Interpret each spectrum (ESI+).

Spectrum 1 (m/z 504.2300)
m/z=70.0290; h=40; assignment=C3H4NO+
m/z=70.0654; h=14; assignment=C4H8N+
m/z=84.0445; h=55; assignment=C4H6NO+
m/z=86.0965; h=34; assignment=C5H12N+
m/z=129.0661; h=50; assignment=C5H9N2O2+
m/z=130.0504; h=15; assignment=C5H8NO3+
m/z=132.1023; h=34; assignment=C6H14NO2+
m/z=133.0611; h=100; assignment=C4H9N2O3+
m/z=147.0768; h=25; assignment=C5H11N2O3+
m/z=197.1290; h=15; assignment=C10H17N2O2+
m/z=226.0824; h=28; assignment=C9H12N3O4+
m/z=243.1343; h=78; assignment=C11H19N2O4+
m/z=244.0928; h=95; assignment=C9H14N3O5+
m/z=373.1348; h=23; assignment=C14H21N4O8+
Assignment: Ion C20H34N5O10+, likely [M+H]+ of C20H33N5O10; structure open. Confidence 0.97. tR 157 s.

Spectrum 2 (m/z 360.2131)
m/z=65.0148; h=5
m/z=72.0810; h=45; assignment=C4H10N+
m/z=84.0445; h=9; assignment=C4H6NO+
m/z=86.0965; h=100; assignment=C5H12N+
m/z=87.0997; h=6
m/z=112.9803; h=5
m/z=130.0504; h=9; assignment=C5H8NO3+
m/z=148.0609; h=23; assignment=C5H10NO4+
m/z=168.2066; h=5
m/z=185.1653; h=83; assignment=C10H21N2O+
m/z=213.1602; h=46; assignment=C11H21N2O2+
m/z=247.1295; h=9; assignment=C10H19N2O5+
m/z=261.1451; h=6; assignment=C11H21N2O5+
m/z=297.7938; h=6
Assignment: Ion C16H30N3O6+, likely [M+H]+ of C16H29N3O6; structure open. Class: Polypeptides. Confidence 0.96. tR 88 s.
Possible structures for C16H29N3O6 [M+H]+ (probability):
Ile-Val-Glu, CCC(C)C(N)C(=O)NC(C(=O)NC(CCC(=O)O)C(=O)O)C(C)C 0.48
Leu-Val-Glu, CC(C)CC(N)C(=O)NC(C(=O)NC(CCC(=O)O)C(=O)O)C(C)C 0.06
Val-Ile-Glu, CCC(C)C(NC(=O)C(N)C(C)C)C(=O)NC(CCC(=O)O)C(=O)O 0.04
not listed 0.42

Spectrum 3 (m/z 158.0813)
m/z=61.0402; h=3
m/z=62.9342; h=2
m/z=71.0712; h=2
m/z=72.0811; h=100; assignment=C4H10N+
m/z=76.0395; h=18; assignment=C2H6NO2+
m/z=88.0756; h=3
m/z=91.8766; h=2
m/z=95.0858; h=8
m/z=97.9916; h=2
m/z=98.9842; h=5
m/z=112.0759; h=15; assignment=C6H10NO+
m/z=118.0865; h=38
m/z=158.0815; h=16; assignment=C7H12NO3+ (precursor)
Assignment: Ion C7H12NO3+, likely [M+H]+ of C7H11NO3; structure open. Class: Carboxylic acids and derivatives. Confidence 0.71. tR 77 s.

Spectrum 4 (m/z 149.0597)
m/z=65.0607; h=11
m/z=79.0180; h=12; assignment=C5H3O+
m/z=79.0544; h=28; assignment=C6H7+
m/z=86.0065; h=28
m/z=86.0258; h=28
m/z=87.0042; h=14
m/z=93.0700; h=39; assignment=C7H9+
m/z=95.0311; h=35
m/z=103.0544; h=100; assignment=C8H7+
m/z=107.0493; h=44; assignment=C7H7O+
m/z=111.9684; h=12
m/z=121.0650; h=29; assignment=C8H9O+
m/z=131.0495; h=20; assignment=C9H7O+
m/z=149.0599; h=19; assignment=C9H9O2+ (precursor)
Assignment: Ion C9H9O2+, likely [M+H]+ of C9H8O2; structure open. Confidence 0.92. tR 66 s.

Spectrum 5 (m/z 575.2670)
m/z=70.0291; h=31; assignment=C3H4NO+
m/z=70.0655; h=29; assignment=C4H8N+
m/z=84.0446; h=20; assignment=C4H6NO+
m/z=86.0965; h=32; assignment=C5H12N+
m/z=90.0550; h=19; assignment=C3H8NO2+
m/z=102.0551; h=10; assignment=C4H8NO2+
m/z=129.0662; h=26; assignment=C5H9N2O2+
m/z=133.0612; h=100; assignment=C4H9N2O3+
m/z=197.1292; h=25; assignment=C10H17N2O2+
m/z=215.1394; h=10; assignment=C10H19N2O3+
m/z=216.0979; h=20; assignment=C8H14N3O4+
m/z=226.0820; h=18; assignment=C9H12N3O4+
m/z=244.0927; h=84; assignment=C9H14N3O5+
m/z=373.1358; h=42; assignment=C14H21N4O8+
Assignment: Ion C23H39N6O11+, likely [M+H]+ of C23H38N6O11; structure open. Confidence 0.96. tR 148 s.

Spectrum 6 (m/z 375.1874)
m/z=84.0445; h=77; assignment=C4H6NO+
m/z=86.0966; h=100; assignment=C5H12N+
m/z=102.0552; h=24; assignment=C4H8NO2+
m/z=132.1022; h=57; assignment=C6H14NO2+
m/z=155.0818; h=8; assignment=C7H11N2O2+
m/z=166.0863; h=8; assignment=C9H12NO2+
m/z=181.0613; h=25; assignment=C8H9N2O3+
m/z=183.1144; h=8
m/z=209.0559; h=9
m/z=226.0825; h=46; assignment=C9H12N3O4+
m/z=229.1187; h=10; assignment=C10H17N2O4+
m/z=244.0917; h=11
m/z=294.1451; h=65; assignment=C14H20N3O4+
m/z=295.1485; h=9
Assignment: Ion C15H27N4O7+, likely [M+H]+ of C15H26N4O7; structure open. Class: Polypeptides. Confidence 0.98. tR 110 s.

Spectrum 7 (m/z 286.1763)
m/z=70.0654; h=100; assignment=C4H8N+
m/z=72.0810; h=4; assignment=C4H10N+
m/z=74.0603; h=5
m/z=86.0967; h=18; assignment=C5H12N+
m/z=116.0708; h=24; assignment=C5H10NO2+
m/z=120.0814; h=3
m/z=127.0869; h=86; assignment=C6H11N2O+
m/z=129.1027; h=12; assignment=C6H13N2O+
m/z=132.1024; h=4; assignment=C6H14NO2+
m/z=143.1184; h=10
m/z=155.0818; h=59; assignment=C7H11N2O2+
m/z=187.1078; h=8
m/z=229.1548; h=15; assignment=C11H21N2O3+
m/z=286.1764; h=11; assignment=C13H24N3O4+ (precursor)
Assignment: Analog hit: diprotin A | CCC(C)C(N)C(=O)N1CCCC1C(=O)NC(C(=O)O)C(C)CC | [M+H]+ | delta -56.0626 | -C4H8. So [M+H]+ of C13H23N3O4. Treat the relationship as a lead only. tR 125 s.

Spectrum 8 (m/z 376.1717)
m/z=70.0654; h=22; assignment=C4H8N+
m/z=84.0444; h=27; assignment=C4H6NO+
m/z=86.0965; h=40; assignment=C5H12N+
m/z=88.0394; h=16; assignment=C3H6NO2+
m/z=102.0551; h=44; assignment=C4H8NO2+
m/z=116.0709; h=57; assignment=C5H10NO2+
m/z=132.1022; h=25; assignment=C6H14NO2+
m/z=172.0604; h=8; assignment=C7H10NO4+
m/z=181.0611; h=45; assignment=C8H9N2O3+
m/z=182.0454; h=12; assignment=C8H8NO4+
m/z=185.0923; h=20; assignment=C8H13N2O3+
m/z=199.0719; h=20; assignment=C8H11N2O4+
m/z=217.0821; h=100; assignment=C8H13N2O5+
m/z=245.0767; h=66; assignment=C9H13N2O6+
Assignment: Ion C15H26N3O8+, likely [M+H]+ of C15H25N3O8; structure open. Class: Polypeptides. Confidence 0.96. tR 137 s.
Possible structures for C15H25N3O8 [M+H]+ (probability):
Asp-Glu-Leu, CC(C)CC(NC(=O)C(CCC(=O)O)NC(=O)C(N)CC(=O)O)C(=O)O 0.10
Asp-Glu-Ile, CCC(C)C(NC(=O)C(CCC(=O)O)NC(=O)C(N)CC(=O)O)C(=O)O 0.07
Glu-Asp-Ile, CCC(C)C(NC(=O)C(CC(=O)O)NC(=O)C(N)CCC(=O)O)C(=O)O 0.04
not listed 0.79

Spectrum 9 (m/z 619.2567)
m/z=84.0445; h=20; assignment=C4H6NO+
m/z=86.0965; h=91; assignment=C5H12N+
m/z=91.9122; h=7
m/z=101.0711; h=17; assignment=C4H9N2O+
m/z=131.1182; h=14; assignment=C6H15N2O+
m/z=134.0450; h=17; assignment=C4H8NO4+
m/z=181.0611; h=9; assignment=C8H9N2O3+
m/z=217.0822; h=50; assignment=C8H13N2O5+
m/z=242.1502; h=33; assignment=C11H20N3O3+
m/z=244.0925; h=42; assignment=C9H14N3O5+
m/z=245.0768; h=100; assignment=C9H13N2O6+
m/z=246.0813; h=8
m/z=262.1033; h=35; assignment=C9H16N3O6+
m/z=358.1617; h=8; assignment=C15H24N3O7+
Assignment: Ion C24H39N6O13+, likely [M+H]+ of C24H38N6O13; structure open. Class: Carboxylic acids and derivatives. Confidence 0.99. tR 121 s.
Possible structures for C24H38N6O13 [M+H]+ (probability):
CC(C)CC(NC(=O)C(CCC(=O)O)NC(=O)C(N)CC(=O)O)C(=O)NC(CCC(N)=O)C(=O)NC(CC(=O)O)C(=O)O (in silico) 0.16
not listed 0.84

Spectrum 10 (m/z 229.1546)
m/z=70.0654; h=10; assignment=C4H8N+
m/z=72.0811; h=24; assignment=C4H10N+
m/z=84.0445; h=6; assignment=C4H6NO+
m/z=84.0809; h=4
m/z=86.0965; h=64; assignment=C5H12N+
m/z=116.0709; h=100; assignment=C5H10NO2+
m/z=117.0742; h=3
m/z=118.0653; h=6; assignment=C8H8N+
m/z=118.0863; h=3
m/z=144.0813; h=3
m/z=146.0603; h=40
m/z=183.1134; h=11; assignment=C9H15N2O2+
m/z=188.0711; h=30
m/z=229.1547; h=16; assignment=C11H21N2O3+ (precursor)
Assignment: The ion is C11H21N2O3+. Class: Carboxylic acids and derivatives. May be an in-source fragment. Confidence 1.00. tR 140 s.

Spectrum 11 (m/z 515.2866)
m/z=70.0655; h=40; assignment=C4H8N+
m/z=86.0965; h=50; assignment=C5H12N+
m/z=130.0503; h=6; assignment=C5H8NO3+
m/z=147.0767; h=55; assignment=C5H11N2O3+
m/z=205.1714; h=4
m/z=213.8537; h=4
m/z=242.3000; h=3
m/z=244.1291; h=100; assignment=C10H18N3O4+
m/z=245.1326; h=6
m/z=254.1493; h=4
m/z=268.0428; h=3
m/z=353.7200; h=4
m/z=451.2514; h=4; assignment=C17H35N6O8+
m/z=503.3297; h=4
Assignment: Ion C22H39N6O8+, likely [M+H]+ of C22H38N6O8; structure open. Class: Polypeptides. Confidence 0.97. tR 161 s.

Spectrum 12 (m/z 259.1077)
m/z=51.9664; h=6
m/z=70.0654; h=12; assignment=C4H8N+
m/z=77.0388; h=5; assignment=C6H5+
m/z=84.0445; h=32; assignment=C4H6NO+
m/z=86.0966; h=38
m/z=109.8593; h=6
m/z=120.0811; h=100; assignment=C8H10N+
m/z=121.0847; h=8
m/z=146.1405; h=6
m/z=172.9526; h=14
m/z=186.0916; h=8; assignment=C12H12NO+
m/z=195.9688; h=10
m/z=225.1230; h=11
m/z=231.1130; h=38; assignment=C13H15N2O2+
Assignment: The ion is C14H15N2O3+. Class: Carboxylic acids and derivatives. Confidence 0.99. tR 158 s.
Possible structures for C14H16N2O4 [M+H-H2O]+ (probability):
3-(5-benzyl-3,6-dioxopiperazin-2-yl)propanoic acid, O=C(O)CCC1NC(=O)C(Cc2ccccc2)NC1=O 0.41
not listed 0.59

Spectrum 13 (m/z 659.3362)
m/z=72.0811; h=100; assignment=C4H10N+
m/z=84.0444; h=13; assignment=C4H6NO+
m/z=86.0966; h=30; assignment=C5H12N+
m/z=87.0554; h=22; assignment=C3H7N2O+
m/z=101.0710; h=8; assignment=C4H9N2O+
m/z=129.1026; h=23; assignment=C6H13N2O+
m/z=132.0772; h=25; assignment=C4H10N3O2+
m/z=157.0974; h=14; assignment=C7H13N2O2+
m/z=171.1129; h=18; assignment=C8H15N2O2+
m/z=209.0561; h=9; assignment=C9H9N2O4+
m/z=226.0824; h=18; assignment=C9H12N3O4+
m/z=243.1088; h=21
m/z=258.1084; h=24; assignment=C10H16N3O5+
m/z=259.0931; h=10
Assignment: Ion C27H47N8O11+, likely [M+H]+ of C27H46N8O11; structure open. Class: Polypeptides. Confidence 0.99. tR 162 s.

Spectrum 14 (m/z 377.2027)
m/z=72.0810; h=11; assignment=C4H10N+
m/z=74.0603; h=9; assignment=C3H8NO+
m/z=86.0965; h=33; assignment=C5H12N+
m/z=116.0709; h=38; assignment=C5H10NO2+
m/z=118.0865; h=12; assignment=C5H12NO2+
m/z=143.0819; h=29; assignment=C6H11N2O2+
m/z=143.1183; h=12; assignment=C7H15N2O+
m/z=161.0922; h=44; assignment=C6H13N2O3+
m/z=171.0766; h=100; assignment=C7H11N2O3+
m/z=189.0881; h=10; assignment=C7H13N2O4+
m/z=189.1237; h=78; assignment=C8H17N2O3+
m/z=242.1138; h=51; assignment=C10H16N3O4+
m/z=260.1249; h=11; assignment=C10H18N3O5+
m/z=359.1944; h=14; assignment=C15H27N4O6+
Assignment: Ion C15H29N4O7+, likely [M+H]+ of C15H28N4O7; structure open. Confidence 0.95. tR 57 s.
Possible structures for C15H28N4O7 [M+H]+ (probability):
CC(NC(=O)C(NC(=O)C(N)CO)C(C)O)C(=O)NC(C(=O)O)C(C)C (in silico) 0.17
not listed 0.83

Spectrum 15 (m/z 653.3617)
m/z=70.0654; h=23; assignment=C4H8N+
m/z=84.0446; h=3
m/z=84.0809; h=30; assignment=C5H10N+
m/z=91.9132; h=3
m/z=129.0661; h=4; assignment=C5H9N2O2+
m/z=129.1026; h=100; assignment=C6H13N2O+
m/z=130.1061; h=10
m/z=169.1338; h=24; assignment=C9H17N2O+
m/z=170.1374; h=4
m/z=197.1293; h=17; assignment=C10H17N2O2+
m/z=240.1331; h=3
m/z=286.1761; h=3
m/z=565.4108; h=3
m/z=588.3388; h=3
Assignment: The ion is C29H49N8O9+. Class: Polypeptides. Confidence 0.99. tR 120 s.

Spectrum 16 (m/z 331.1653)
m/z=86.0965; h=1
m/z=120.0811; h=100; assignment=C8H10N+
m/z=121.0844; h=7
m/z=131.0496; h=3
m/z=149.0599; h=3
m/z=157.1334; h=1
m/z=166.0865; h=87; assignment=C9H12NO2+
m/z=167.0899; h=10
m/z=222.0437; h=2
m/z=250.0398; h=1
Assignment: The ion is C18H23N2O4+. Class: Carboxylic acids and derivatives. Confidence 1.00. tR 65 s.

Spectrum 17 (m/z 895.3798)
m/z=120.0811; h=100; assignment=C8H10N+
m/z=129.0658; h=13; assignment=C5H9N2O2+
m/z=147.0769; h=12; assignment=C5H11N2O3+
m/z=165.1024; h=35; assignment=C9H13N2O+
m/z=227.1870; h=10; assignment=C11H23N4O+
m/z=240.0978; h=12
m/z=241.0822; h=13
m/z=276.1348; h=11; assignment=C14H18N3O3+
m/z=351.6906; h=10
m/z=392.8423; h=11
m/z=482.4579; h=10
m/z=671.5968; h=10
m/z=727.1257; h=11
m/z=747.2607; h=10
Assignment: Ion C40H56N8NaO14+, likely [2M+Na]+ of C20H28N4O7; structure open. Class: Polypeptides. This ion alone may not settle the call. Confidence 0.91. tR 105 s.

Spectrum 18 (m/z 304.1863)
m/z=70.0654; h=29; assignment=C4H8N+
m/z=72.0811; h=10; assignment=C4H10N+
m/z=86.0965; h=100; assignment=C5H12N+
m/z=87.0998; h=8
m/z=129.1026; h=5; assignment=C6H13N2O+
m/z=156.0768; h=4; assignment=C6H10N3O2+
m/z=157.1335; h=65; assignment=C8H17N2O+
m/z=173.1286; h=16; assignment=C8H17N2O2+
m/z=185.1287; h=20; assignment=C9H17N2O2+
m/z=187.1443; h=5; assignment=C9H19N2O2+
m/z=201.1242; h=30; assignment=C9H17N2O3+
m/z=215.1394; h=9; assignment=C10H19N2O3+
m/z=244.1405; h=4
m/z=286.1771; h=4; assignment=C13H24N3O4+
Assignment: Ion C13H26N3O5+, likely [M+H]+ of C13H25N3O5; structure open. Class: Polypeptides. Confidence 0.96. tR 69 s.

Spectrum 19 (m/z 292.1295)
m/z=72.0810; h=3
m/z=84.0445; h=15; assignment=C4H6NO+
m/z=84.0809; h=3
m/z=86.0966; h=7; assignment=C5H12N+
m/z=107.0493; h=56; assignment=C7H7O+
m/z=136.0762; h=100; assignment=C8H10NO+
m/z=137.0794; h=3
m/z=153.0663; h=3
m/z=181.0976; h=4; assignment=C9H13N2O2+
m/z=202.0868; h=9; assignment=C12H12NO2+
m/z=247.1080; h=56; assignment=C13H15N2O3+
m/z=248.1112; h=7
m/z=275.1027; h=64; assignment=C14H15N2O4+
m/z=276.1066; h=13
Assignment: The ion is C14H18N3O4+. Class: Carboxylic acids and derivatives. Confidence 1.00. tR 67 s.
Possible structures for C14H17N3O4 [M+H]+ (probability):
NC(=O)CCC1NC(=O)C(Cc2ccc(O)cc2)NC1=O (in silico) 0.12
not listed 0.88

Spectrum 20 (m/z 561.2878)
m/z=72.0811; h=100; assignment=C4H10N+
m/z=86.0965; h=22; assignment=C5H12N+
m/z=106.0500; h=15; assignment=C3H8NO3+
m/z=169.0974; h=11; assignment=C8H13N2O2+
m/z=197.0927; h=25; assignment=C9H13N2O3+
m/z=197.1291; h=10; assignment=C10H17N2O2+
m/z=214.1190; h=66; assignment=C9H16N3O3+
m/z=215.1389; h=10; assignment=C10H19N2O3+
m/z=226.0824; h=11; assignment=C9H12N3O4+
m/z=244.0929; h=19; assignment=C9H14N3O5+
m/z=326.1344; h=10; assignment=C14H20N3O6+
m/z=343.1613; h=45
m/z=344.1645; h=10
m/z=456.2460; h=10; assignment=C20H34N5O7+
Assignment: Ion C23H41N6O10+, likely [M+H]+ of C23H40N6O10; structure open. Class: Carboxylic acids and derivatives. Confidence 0.95. tR 140 s.
Possible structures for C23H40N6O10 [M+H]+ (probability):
CCC(C)C(NC(=O)C(CCC(=O)O)NC(=O)C(CC(N)=O)NC(=O)C(N)C(C)C)C(=O)NC(CO)C(=O)O (in silico) 0.15
not listed 0.85

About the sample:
Organism: Staphylococcus aureus
MS platform: Q Exactive
Study design: Exometabolomics of Staphylococcus aureus USA300 grown in two media, RPMI with 10% LB and cation-adjusted Mueller-Hinton broth.
Preparation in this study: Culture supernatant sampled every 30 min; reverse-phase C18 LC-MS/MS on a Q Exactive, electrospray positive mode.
Time: 150 min
Material: culture supernatant
Medium: cation-adjusted Mueller-Hinton broth
Strain: USA300
Method: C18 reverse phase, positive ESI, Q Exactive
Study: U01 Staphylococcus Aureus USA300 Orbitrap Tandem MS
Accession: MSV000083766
